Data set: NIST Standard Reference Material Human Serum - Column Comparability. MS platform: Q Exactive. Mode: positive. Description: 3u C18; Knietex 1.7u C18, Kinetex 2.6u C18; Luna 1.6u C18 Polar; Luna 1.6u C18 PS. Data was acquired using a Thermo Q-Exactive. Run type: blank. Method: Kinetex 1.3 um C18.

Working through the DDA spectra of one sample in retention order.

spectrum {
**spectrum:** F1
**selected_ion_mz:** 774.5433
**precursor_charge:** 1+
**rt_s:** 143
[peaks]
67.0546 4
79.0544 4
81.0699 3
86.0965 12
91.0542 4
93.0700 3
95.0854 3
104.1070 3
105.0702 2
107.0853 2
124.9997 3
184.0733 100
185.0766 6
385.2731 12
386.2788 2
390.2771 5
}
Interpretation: The ion is C45H77NO7P+. Estimated probability 0.98.
Fragment ions: 184.0733 C5H15NO4P+; 86.0965 C5H12N+

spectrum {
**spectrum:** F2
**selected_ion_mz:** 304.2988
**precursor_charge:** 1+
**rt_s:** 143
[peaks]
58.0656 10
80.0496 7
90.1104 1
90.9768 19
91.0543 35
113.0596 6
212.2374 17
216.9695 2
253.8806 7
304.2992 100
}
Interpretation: [M]+ of C21H38N: Benzododecinium, CCCCCCCCCCCC[N+](C)(C)Cc1ccccc1, or an isomer much like it. Estimated probability 0.97.
Candidates for C21H38N [M]+, with the chance of each: 0.49 Benzododecinium, CCCCCCCCCCCC[N+](C)(C)Cc1ccccc1; 0.51 not listed
Fragment ions: 304.2992 C21H38N+ (precursor); 212.2374 C14H30N+ (C7H8 lost); 91.0543 C7H7+; 80.0496 C5H6N+; 58.0656 C3H8N+

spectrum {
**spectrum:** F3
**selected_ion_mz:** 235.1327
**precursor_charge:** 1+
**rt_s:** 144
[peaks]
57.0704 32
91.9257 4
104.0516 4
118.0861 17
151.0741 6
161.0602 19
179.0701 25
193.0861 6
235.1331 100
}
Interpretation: The ion is C14H19O3+. Estimated probability 1.00.
Fragment ions: 235.1331 C14H19O3+ (precursor); 193.0861 C11H13O3+ (C3H6 lost); 179.0701 C10H11O3+ (C4H8 lost); 161.0602 C10H9O2+ (C4H10O lost); 57.0704 C4H9+

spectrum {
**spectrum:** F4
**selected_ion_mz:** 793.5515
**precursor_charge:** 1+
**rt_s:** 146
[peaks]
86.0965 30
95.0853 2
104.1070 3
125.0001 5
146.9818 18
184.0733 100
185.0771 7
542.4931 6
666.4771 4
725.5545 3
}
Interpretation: Not annotated.

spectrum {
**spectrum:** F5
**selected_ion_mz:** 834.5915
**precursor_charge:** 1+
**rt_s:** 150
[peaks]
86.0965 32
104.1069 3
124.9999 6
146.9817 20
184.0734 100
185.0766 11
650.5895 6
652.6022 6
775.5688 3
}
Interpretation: Unassigned.
